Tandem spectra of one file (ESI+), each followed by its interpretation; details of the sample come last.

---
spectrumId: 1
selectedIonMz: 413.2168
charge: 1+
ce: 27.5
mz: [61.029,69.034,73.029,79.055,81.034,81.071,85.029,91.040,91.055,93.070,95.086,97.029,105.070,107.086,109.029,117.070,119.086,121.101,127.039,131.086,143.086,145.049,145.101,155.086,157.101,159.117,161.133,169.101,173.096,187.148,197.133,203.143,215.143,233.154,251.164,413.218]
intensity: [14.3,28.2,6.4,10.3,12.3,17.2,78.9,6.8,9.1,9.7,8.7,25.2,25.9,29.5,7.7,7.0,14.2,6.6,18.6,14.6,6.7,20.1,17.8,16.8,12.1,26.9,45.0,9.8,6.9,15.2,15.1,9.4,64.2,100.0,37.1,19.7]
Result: Ion C21H33O8+, likely [M+H]+ of C21H32O8; structure open. (p = 0.90).
Assigned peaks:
m/z 61.029 C2H5O2+
m/z 69.034 C4H5O+
m/z 73.029 C3H5O2+
m/z 79.055 C6H7+
m/z 81.034 C5H5O+
m/z 81.071 C6H9+
m/z 85.029 C4H5O2+
m/z 91.040 C3H7O3+
m/z 91.055 C7H7+
m/z 93.070 C7H9+
m/z 95.086 C7H11+
m/z 97.029 C5H5O2+
m/z 105.070 C8H9+
m/z 107.086 C8H11+
m/z 109.029 C6H5O2+
m/z 117.070 C9H9+
m/z 119.086 C9H11+
m/z 121.101 C9H13+
m/z 127.039 C6H7O3+
m/z 131.086 C10H11+
m/z 143.086 C11H11+
m/z 145.049 C6H9O4+
m/z 145.101 C11H13+
m/z 155.086 C12H11+
m/z 157.101 C12H13+
m/z 159.117 C12H15+
m/z 161.133 C12H17+
m/z 169.101 C13H13+
m/z 173.096 C12H13O+
m/z 187.148 C14H19+
m/z 197.133 C15H17+
m/z 203.143 C14H19O+
m/z 215.143 C15H19O+
m/z 233.154 C15H21O2+
m/z 251.164 C15H23O3+
m/z 413.218 precursor

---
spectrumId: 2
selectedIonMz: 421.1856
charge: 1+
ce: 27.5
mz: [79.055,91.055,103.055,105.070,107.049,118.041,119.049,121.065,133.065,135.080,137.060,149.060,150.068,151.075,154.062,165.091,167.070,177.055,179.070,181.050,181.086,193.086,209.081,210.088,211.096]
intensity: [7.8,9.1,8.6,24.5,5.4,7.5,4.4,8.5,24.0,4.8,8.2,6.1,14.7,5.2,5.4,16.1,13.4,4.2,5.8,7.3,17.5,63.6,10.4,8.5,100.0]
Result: Composition C22H29O8+; not identified further. (p = 1.00).
Assigned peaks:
m/z 79.055 C6H7+
m/z 91.055 C7H7+
m/z 103.055 C8H7+
m/z 105.070 C8H9+
m/z 107.049 C7H7O+
m/z 119.049 C8H7O+
m/z 121.065 C8H9O+
m/z 133.065 C9H9O+
m/z 135.080 C9H11O+
m/z 137.060 C8H9O2+
m/z 149.060 C9H9O2+
m/z 150.068 C9H10O2+•
m/z 151.075 C9H11O2+
m/z 165.091 C10H13O2+
m/z 167.070 C9H11O3+
m/z 177.055 C10H9O3+
m/z 179.070 C10H11O3+
m/z 181.050 C9H9O4+
m/z 181.086 C10H13O3+
m/z 193.086 C11H13O3+
m/z 209.081 C11H13O4+
m/z 211.096 C11H15O4+

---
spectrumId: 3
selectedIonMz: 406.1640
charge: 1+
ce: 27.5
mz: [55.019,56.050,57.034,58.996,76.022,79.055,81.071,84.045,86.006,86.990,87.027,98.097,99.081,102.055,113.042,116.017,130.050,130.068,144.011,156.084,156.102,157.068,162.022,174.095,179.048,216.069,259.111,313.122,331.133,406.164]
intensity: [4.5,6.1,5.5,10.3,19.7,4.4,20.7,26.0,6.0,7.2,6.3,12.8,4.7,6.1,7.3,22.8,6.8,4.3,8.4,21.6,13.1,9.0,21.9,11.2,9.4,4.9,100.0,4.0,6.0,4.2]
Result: Ion C16H28N3O7S+, likely [M+H]+ of C16H27N3O7S; structure open. (p = 0.93).
Structure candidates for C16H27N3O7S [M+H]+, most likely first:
CCCC(CC=O)SCC(NC(=O)CCC(N)C(=O)O)C(=O)NCC(=O)O 0.30
not listed 0.70
Assigned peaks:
m/z 55.019 C3H3O+
m/z 56.050 C3H6N+
m/z 57.034 C3H5O+
m/z 58.996 C2H3S+
m/z 76.022 C2H6NS+
m/z 79.055 C6H7+
m/z 81.071 C6H9+
m/z 84.045 C4H6NO+
m/z 86.006 C3H4NS+
m/z 86.990 C3H3OS+
m/z 87.027 C4H7S+
m/z 98.097 C6H12N+
m/z 99.081 C6H11O+
m/z 102.055 C4H8NO2+
m/z 113.042 C6H9S+
m/z 116.017 C4H6NOS+
m/z 130.050 C5H8NO3+
m/z 130.068 C6H12NS+
m/z 144.011 C5H6NO2S+
m/z 156.084 C8H14NS+
m/z 156.102 C8H14NO2+
m/z 157.068 C8H13OS+
m/z 162.022 C5H8NO3S+
m/z 174.095 C8H16NOS+
m/z 216.069 C9H14NO3S+
m/z 259.111 C11H19N2O3S+
m/z 313.122 C14H21N2O4S+ (loss of C2H7NO3)
m/z 331.133 C14H23N2O5S+ (loss of C2H5NO2)
m/z 406.164 precursor

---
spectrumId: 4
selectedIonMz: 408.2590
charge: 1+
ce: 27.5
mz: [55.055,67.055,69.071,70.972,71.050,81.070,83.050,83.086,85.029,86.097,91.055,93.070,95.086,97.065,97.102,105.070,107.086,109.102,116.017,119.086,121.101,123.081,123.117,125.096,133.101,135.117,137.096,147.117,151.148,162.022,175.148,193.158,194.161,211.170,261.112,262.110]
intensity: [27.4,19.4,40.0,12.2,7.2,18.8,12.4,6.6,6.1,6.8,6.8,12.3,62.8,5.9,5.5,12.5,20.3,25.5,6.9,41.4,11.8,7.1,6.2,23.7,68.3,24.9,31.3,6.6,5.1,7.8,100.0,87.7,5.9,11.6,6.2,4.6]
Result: Composition C19H38NO8+; not identified further. (p = 1.00).
Assigned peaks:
m/z 55.055 C4H7+
m/z 67.055 C5H7+
m/z 69.071 C5H9+
m/z 71.050 C4H7O+
m/z 81.070 C6H9+
m/z 83.050 C5H7O+
m/z 83.086 C6H11+
m/z 85.029 C4H5O2+
m/z 91.055 C7H7+
m/z 93.070 C7H9+
m/z 95.086 C7H11+
m/z 97.065 C6H9O+
m/z 97.102 C7H13+
m/z 105.070 C8H9+
m/z 107.086 C8H11+
m/z 109.102 C8H13+
m/z 119.086 C9H11+
m/z 121.101 C9H13+
m/z 123.081 C8H11O+
m/z 123.117 C9H15+
m/z 125.096 C8H13O+
m/z 133.101 C10H13+
m/z 135.117 C10H15+
m/z 137.096 C9H13O+
m/z 147.117 C11H15+
m/z 151.148 C11H19+
m/z 175.148 C13H19+
m/z 193.158 C13H21O+
m/z 211.170 C13H23O2+

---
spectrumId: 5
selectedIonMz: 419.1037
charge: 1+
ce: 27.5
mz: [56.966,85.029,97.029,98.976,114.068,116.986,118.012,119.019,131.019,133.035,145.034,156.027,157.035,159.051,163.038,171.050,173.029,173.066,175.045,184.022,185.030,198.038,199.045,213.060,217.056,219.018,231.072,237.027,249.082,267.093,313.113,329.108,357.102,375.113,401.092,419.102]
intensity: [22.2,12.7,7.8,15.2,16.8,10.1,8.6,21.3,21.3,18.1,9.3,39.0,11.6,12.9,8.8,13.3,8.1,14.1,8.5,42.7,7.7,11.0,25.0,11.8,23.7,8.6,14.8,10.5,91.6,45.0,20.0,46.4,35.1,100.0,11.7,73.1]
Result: C21H18F3N2O2S+ fits the precursor and fragments; [M+H]+ of C21H17F3N2O2S. Structure not assigned.
Assigned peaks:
m/z 85.029 C4H5O2+
m/z 97.029 C5H5O2+
m/z 163.038 C7H9F2S+
m/z 184.022 C11H6NS+
m/z 199.045 C12H9NS+•
m/z 217.056 C12H11NOS+•
m/z 237.027 C11H4F3N2O+
m/z 249.082 C16H10FN2+
m/z 313.113 C21H14FN2+
m/z 329.108 C21H14FN2O+ (loss of H4F2OS)
m/z 375.113 C20H18F3N2S+ (loss of CO2)
m/z 419.102 precursor

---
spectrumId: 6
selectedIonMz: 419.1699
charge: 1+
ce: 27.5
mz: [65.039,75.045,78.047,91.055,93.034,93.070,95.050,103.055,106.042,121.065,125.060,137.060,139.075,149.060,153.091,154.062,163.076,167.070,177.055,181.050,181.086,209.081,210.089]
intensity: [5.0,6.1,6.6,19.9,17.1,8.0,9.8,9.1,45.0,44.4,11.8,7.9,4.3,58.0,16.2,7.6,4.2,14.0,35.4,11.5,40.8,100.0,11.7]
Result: Composition C22H27O8+; not identified further. (p = 1.00).
Assigned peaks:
m/z 65.039 C5H5+
m/z 75.045 C3H7O2+
m/z 91.055 C7H7+
m/z 93.034 C6H5O+
m/z 93.070 C7H9+
m/z 95.050 C6H7O+
m/z 103.055 C8H7+
m/z 106.042 C7H6O+•
m/z 121.065 C8H9O+
m/z 125.060 C7H9O2+
m/z 137.060 C8H9O2+
m/z 139.075 C8H11O2+
m/z 149.060 C9H9O2+
m/z 153.091 C9H13O2+
m/z 163.076 C10H11O2+
m/z 167.070 C9H11O3+
m/z 177.055 C10H9O3+
m/z 181.050 C9H9O4+
m/z 181.086 C10H13O3+
m/z 209.081 C11H13O4+
m/z 210.089 C11H14O4+•

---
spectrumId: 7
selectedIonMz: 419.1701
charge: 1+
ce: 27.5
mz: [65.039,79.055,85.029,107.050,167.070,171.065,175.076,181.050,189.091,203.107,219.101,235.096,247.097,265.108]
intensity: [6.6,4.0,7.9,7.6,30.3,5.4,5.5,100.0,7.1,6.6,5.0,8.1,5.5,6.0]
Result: Ion C22H27O8+, likely [M+H]+ of C22H26O8; structure open. (p = 0.95).
Structure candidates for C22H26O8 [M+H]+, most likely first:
COc1cc(C(=O)C2COC(c3cc(OC)c(O)c(OC)c3)C2C)cc(OC)c1O (in silico) 0.11
not listed 0.89
Assigned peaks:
m/z 65.039 C5H5+
m/z 79.055 C6H7+
m/z 85.029 C4H5O2+
m/z 107.050 C7H7O+
m/z 167.070 C9H11O3+
m/z 171.065 C8H11O4+
m/z 175.076 C11H11O2+
m/z 181.050 C9H9O4+
m/z 189.091 C12H13O2+
m/z 203.107 C13H15O2+
m/z 219.101 C13H15O3+
m/z 235.096 C13H15O4+
m/z 247.097 C14H15O4+
m/z 265.108 C14H17O5+

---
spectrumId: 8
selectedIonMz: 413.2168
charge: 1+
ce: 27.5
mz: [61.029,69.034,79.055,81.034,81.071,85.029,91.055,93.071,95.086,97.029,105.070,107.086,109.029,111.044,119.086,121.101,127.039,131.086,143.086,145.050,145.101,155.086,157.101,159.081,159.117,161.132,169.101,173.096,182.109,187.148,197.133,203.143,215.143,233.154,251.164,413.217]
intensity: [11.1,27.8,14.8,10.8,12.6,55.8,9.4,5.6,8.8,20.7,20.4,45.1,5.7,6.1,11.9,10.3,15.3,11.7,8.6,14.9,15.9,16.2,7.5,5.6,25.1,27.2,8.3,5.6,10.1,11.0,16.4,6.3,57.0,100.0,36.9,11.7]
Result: Ion C21H33O8+, likely [M+H]+ of C21H32O8; structure open. (p = 0.90).
Assigned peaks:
m/z 61.029 C2H5O2+
m/z 69.034 C4H5O+
m/z 79.055 C6H7+
m/z 81.034 C5H5O+
m/z 81.071 C6H9+
m/z 85.029 C4H5O2+
m/z 91.055 C7H7+
m/z 93.071 C7H9+
m/z 95.086 C7H11+
m/z 97.029 C5H5O2+
m/z 105.070 C8H9+
m/z 107.086 C8H11+
m/z 109.029 C6H5O2+
m/z 111.044 C6H7O2+
m/z 119.086 C9H11+
m/z 121.101 C9H13+
m/z 127.039 C6H7O3+
m/z 131.086 C10H11+
m/z 143.086 C11H11+
m/z 145.050 C6H9O4+
m/z 145.101 C11H13+
m/z 155.086 C12H11+
m/z 157.101 C12H13+
m/z 159.081 C11H11O+
m/z 159.117 C12H15+
m/z 161.132 C12H17+
m/z 169.101 C13H13+
m/z 173.096 C12H13O+
m/z 182.109 C14H14+•
m/z 187.148 C14H19+
m/z 197.133 C15H17+
m/z 203.143 C14H19O+
m/z 215.143 C15H19O+
m/z 233.154 C15H21O2+
m/z 251.164 C15H23O3+
m/z 413.217 precursor

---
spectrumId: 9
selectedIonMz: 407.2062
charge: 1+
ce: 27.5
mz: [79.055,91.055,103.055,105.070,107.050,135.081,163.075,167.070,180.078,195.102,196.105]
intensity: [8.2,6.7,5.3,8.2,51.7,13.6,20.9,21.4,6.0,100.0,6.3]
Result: Ion C22H31O7+, likely [M+H]+ of C22H30O7; structure open. (p = 0.98).
Structure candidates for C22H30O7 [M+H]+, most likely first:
CCCc1cc(OC)c(OC(CO)Cc2cc(OC)c(O)c(OC)c2)c(OC)c1 0.07
COc1cc(CC(C)Oc2c(OC)cc(CC(C)O)cc2OC)cc(OC)c1O (in silico) 0.05
not listed 0.88
Assigned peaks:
m/z 79.055 C6H7+
m/z 91.055 C7H7+
m/z 103.055 C8H7+
m/z 105.070 C8H9+
m/z 107.050 C7H7O+
m/z 135.081 C9H11O+
m/z 163.075 C10H11O2+
m/z 167.070 C9H11O3+
m/z 195.102 C11H15O3+

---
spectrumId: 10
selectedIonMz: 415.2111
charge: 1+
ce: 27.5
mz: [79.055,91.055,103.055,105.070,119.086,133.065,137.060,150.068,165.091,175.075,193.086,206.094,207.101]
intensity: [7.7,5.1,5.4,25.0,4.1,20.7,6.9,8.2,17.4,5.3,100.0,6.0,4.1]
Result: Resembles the [M+H-H2O]+ spectrum of 2-(4-Allyl-2,6-dimethoxyphenoxy)-1-(3,4,5-trimethoxyphenyl)-1-propanol (C=CCc1cc(OC)c(OC(C)C(O)c2cc(OC)c(OC)c(OC)c2)c(OC)c1, m/z 401.1959); the precursor differs by +CH2. That gives C24H31O6+. Most simply one more CH2 (methylated form or homolog), position undetermined. Treat the relationship as a lead only.
Assigned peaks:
m/z 79.055 C6H7+
m/z 91.055 C7H7+
m/z 103.055 C8H7+
m/z 105.070 C8H9+
m/z 119.086 C9H11+
m/z 133.065 C9H9O+
m/z 137.060 C8H9O2+
m/z 165.091 C10H13O2+
m/z 175.075 C11H11O2+
m/z 193.086 C11H13O3+
m/z 207.101 C12H15O3+

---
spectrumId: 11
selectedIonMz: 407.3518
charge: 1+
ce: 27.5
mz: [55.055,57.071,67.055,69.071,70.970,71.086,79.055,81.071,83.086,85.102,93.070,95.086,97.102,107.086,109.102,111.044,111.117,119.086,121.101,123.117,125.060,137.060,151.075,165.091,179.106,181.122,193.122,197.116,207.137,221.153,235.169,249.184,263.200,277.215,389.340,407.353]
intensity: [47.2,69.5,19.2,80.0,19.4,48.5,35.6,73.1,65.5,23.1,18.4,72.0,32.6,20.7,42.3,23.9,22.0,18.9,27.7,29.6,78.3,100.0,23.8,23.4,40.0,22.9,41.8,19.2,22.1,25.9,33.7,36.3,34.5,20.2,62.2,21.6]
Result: Composition C26H47O3+; not identified further. (p = 1.00).
Assigned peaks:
m/z 55.055 C4H7+
m/z 57.071 C4H9+
m/z 67.055 C5H7+
m/z 69.071 C5H9+
m/z 71.086 C5H11+
m/z 79.055 C6H7+
m/z 81.071 C6H9+
m/z 83.086 C6H11+
m/z 85.102 C6H13+
m/z 93.070 C7H9+
m/z 95.086 C7H11+
m/z 97.102 C7H13+
m/z 107.086 C8H11+
m/z 109.102 C8H13+
m/z 111.044 C6H7O2+
m/z 111.117 C8H15+
m/z 119.086 C9H11+
m/z 121.101 C9H13+
m/z 123.117 C9H15+
m/z 125.060 C7H9O2+
m/z 137.060 C8H9O2+
m/z 151.075 C9H11O2+
m/z 165.091 C10H13O2+
m/z 179.106 C11H15O2+
m/z 181.122 C11H17O2+
m/z 193.122 C12H17O2+
m/z 197.116 C11H17O3+
m/z 207.137 C13H19O2+
m/z 221.153 C14H21O2+
m/z 235.169 C15H23O2+
m/z 249.184 C16H25O2+
m/z 263.200 C17H27O2+
m/z 407.353 precursor

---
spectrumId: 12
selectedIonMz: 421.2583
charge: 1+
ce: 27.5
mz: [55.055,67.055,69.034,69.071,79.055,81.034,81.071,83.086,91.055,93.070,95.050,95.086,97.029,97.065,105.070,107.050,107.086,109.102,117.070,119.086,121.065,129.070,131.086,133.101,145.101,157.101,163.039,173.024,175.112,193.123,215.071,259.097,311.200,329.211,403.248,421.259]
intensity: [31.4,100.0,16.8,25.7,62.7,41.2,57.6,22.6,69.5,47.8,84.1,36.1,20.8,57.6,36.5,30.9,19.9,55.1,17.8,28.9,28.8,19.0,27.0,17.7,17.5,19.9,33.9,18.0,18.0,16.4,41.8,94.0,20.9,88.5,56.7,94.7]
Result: Composition C24H37O6+; not identified further. (p = 0.99).
Assigned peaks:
m/z 55.055 C4H7+
m/z 67.055 C5H7+
m/z 69.034 C4H5O+
m/z 69.071 C5H9+
m/z 79.055 C6H7+
m/z 81.034 C5H5O+
m/z 81.071 C6H9+
m/z 83.086 C6H11+
m/z 91.055 C7H7+
m/z 93.070 C7H9+
m/z 95.050 C6H7O+
m/z 95.086 C7H11+
m/z 97.029 C5H5O2+
m/z 97.065 C6H9O+
m/z 105.070 C8H9+
m/z 107.050 C7H7O+
m/z 107.086 C8H11+
m/z 109.102 C8H13+
m/z 117.070 C9H9+
m/z 119.086 C9H11+
m/z 121.065 C8H9O+
m/z 129.070 C10H9+
m/z 131.086 C10H11+
m/z 133.101 C10H13+
m/z 145.101 C11H13+
m/z 157.101 C12H13+
m/z 163.039 C9H7O3+
m/z 175.112 C12H15O+
m/z 193.123 C12H17O2+
m/z 215.071 C13H11O3+
m/z 311.200 C21H27O2+
m/z 329.211 C21H29O3+ (loss of C3H8O3)
m/z 403.248 C24H35O5+ (loss of H2O)
m/z 421.259 precursor

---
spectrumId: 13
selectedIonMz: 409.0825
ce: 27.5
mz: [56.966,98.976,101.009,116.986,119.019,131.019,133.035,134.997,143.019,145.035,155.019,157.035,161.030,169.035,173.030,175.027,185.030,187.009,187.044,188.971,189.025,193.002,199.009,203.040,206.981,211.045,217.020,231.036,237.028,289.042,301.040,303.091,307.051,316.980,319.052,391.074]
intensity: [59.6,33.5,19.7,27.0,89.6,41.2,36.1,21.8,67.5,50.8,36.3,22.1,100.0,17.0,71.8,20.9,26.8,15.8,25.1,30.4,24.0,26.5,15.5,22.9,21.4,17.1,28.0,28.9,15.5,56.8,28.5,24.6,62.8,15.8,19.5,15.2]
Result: No annotation.

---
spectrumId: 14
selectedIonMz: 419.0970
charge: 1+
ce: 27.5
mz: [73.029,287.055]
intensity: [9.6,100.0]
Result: Putatively Kaempferol-3-O-arabinoside (C20H18O10, [M+H]+): C1(Oc2c(-c3ccc(O)cc3)oc3cc(O)cc(O)c3c2=O)OCC(O)C(O)C1O Ambiguous: Juglanin (O=c1c(OC2OC(CO)C(O)C2O)c(-c2ccc(O)cc2)oc2cc(O)cc(O)c12) fits too.
Assigned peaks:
m/z 73.029 C3H5O2+
m/z 287.055 C15H11O6+

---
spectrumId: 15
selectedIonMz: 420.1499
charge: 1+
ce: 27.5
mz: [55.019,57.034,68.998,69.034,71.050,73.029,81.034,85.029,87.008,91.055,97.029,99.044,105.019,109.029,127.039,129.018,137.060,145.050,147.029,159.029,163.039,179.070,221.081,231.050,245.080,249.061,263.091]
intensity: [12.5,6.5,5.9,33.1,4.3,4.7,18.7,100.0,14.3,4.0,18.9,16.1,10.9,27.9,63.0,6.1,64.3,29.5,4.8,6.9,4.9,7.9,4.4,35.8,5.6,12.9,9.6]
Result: Ion C17H26NO11+, likely [M+NH4]+ of C17H22O11; structure open. (p = 0.98).
Structure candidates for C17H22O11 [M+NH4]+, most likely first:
O=C(O)CC(=O)OCC1OC(OCCc2ccc(O)c(O)c2)C(O)C(O)C1O (in silico) 0.13
not listed 0.87
Assigned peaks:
m/z 55.019 C3H3O+
m/z 57.034 C3H5O+
m/z 68.998 C3HO2+
m/z 69.034 C4H5O+
m/z 71.050 C4H7O+
m/z 73.029 C3H5O2+
m/z 81.034 C5H5O+
m/z 85.029 C4H5O2+
m/z 87.008 C3H3O3+
m/z 91.055 C7H7+
m/z 97.029 C5H5O2+
m/z 99.044 C5H7O2+
m/z 105.019 C3H5O4+
m/z 109.029 C6H5O2+
m/z 127.039 C6H7O3+
m/z 129.018 C5H5O4+
m/z 137.060 C8H9O2+
m/z 145.050 C6H9O4+
m/z 147.029 C5H7O5+
m/z 159.029 C6H7O5+
m/z 163.039 C9H7O3+
m/z 179.070 C10H11O3+
m/z 221.081 C12H13O4+
m/z 231.050 C9H11O7+
m/z 245.080 C14H13O4+
m/z 249.061 C9H13O8+
m/z 263.091 C14H15O5+

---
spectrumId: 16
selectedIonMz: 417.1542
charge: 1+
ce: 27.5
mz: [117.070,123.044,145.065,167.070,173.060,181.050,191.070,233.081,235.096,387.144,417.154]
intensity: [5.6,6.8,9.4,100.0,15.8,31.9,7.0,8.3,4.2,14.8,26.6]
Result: Composition C22H25O8+; not identified further. (p = 0.99).
Structure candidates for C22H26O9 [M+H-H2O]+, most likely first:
Ciwujiatone, COc1cc(C(=O)C2COC(c3cc(OC)c(O)c(OC)c3)C2CO)cc(OC)c1O 0.34
not listed 0.66
Assigned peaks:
m/z 117.070 C9H9+
m/z 123.044 C7H7O2+
m/z 145.065 C10H9O+
m/z 167.070 C9H11O3+
m/z 173.060 C11H9O2+
m/z 181.050 C9H9O4+
m/z 191.070 C11H11O3+
m/z 233.081 C13H13O4+
m/z 235.096 C13H15O4+
m/z 387.144 C21H23O7+ (loss of CH2O)
m/z 417.154 precursor

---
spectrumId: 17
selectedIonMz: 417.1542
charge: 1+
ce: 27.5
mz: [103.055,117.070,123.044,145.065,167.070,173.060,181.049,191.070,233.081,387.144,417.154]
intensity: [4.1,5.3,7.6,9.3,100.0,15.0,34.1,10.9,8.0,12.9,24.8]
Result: Composition C22H25O8+; not identified further. (p = 0.99).
Structure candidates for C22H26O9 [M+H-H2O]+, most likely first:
Ciwujiatone, COc1cc(C(=O)C2COC(c3cc(OC)c(O)c(OC)c3)C2CO)cc(OC)c1O 0.34
not listed 0.66
Assigned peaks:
m/z 103.055 C8H7+
m/z 117.070 C9H9+
m/z 123.044 C7H7O2+
m/z 145.065 C10H9O+
m/z 167.070 C9H11O3+
m/z 173.060 C11H9O2+
m/z 181.049 C9H9O4+
m/z 191.070 C11H11O3+
m/z 233.081 C13H13O4+
m/z 387.144 C21H23O7+ (loss of CH2O)
m/z 417.154 precursor

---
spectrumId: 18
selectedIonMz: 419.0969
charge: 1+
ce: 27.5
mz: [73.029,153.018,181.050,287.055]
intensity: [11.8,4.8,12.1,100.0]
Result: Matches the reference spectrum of Kaempferol-3-O-arabinoside. Formula C20H18O10, ion [M+H]+, structure O=c1c(OC2OCC(O)C(O)C2O)c(-c2ccc(O)cc2)oc2cc(O)cc(O)c12. Alternative with the same formula: Juglanin (O=c1c(OC2OC(CO)C(O)C2O)c(-c2ccc(O)cc2)oc2cc(O)cc(O)c12).
Assigned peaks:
m/z 73.029 C3H5O2+
m/z 153.018 C7H5O4+
m/z 287.055 C15H11O6+

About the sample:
Study organism: Liriodendron chinense
Acquired on: Q Exactive
Data set: Reference metabolome of Liriodendron chinense, several tissues, redundant spectra removed
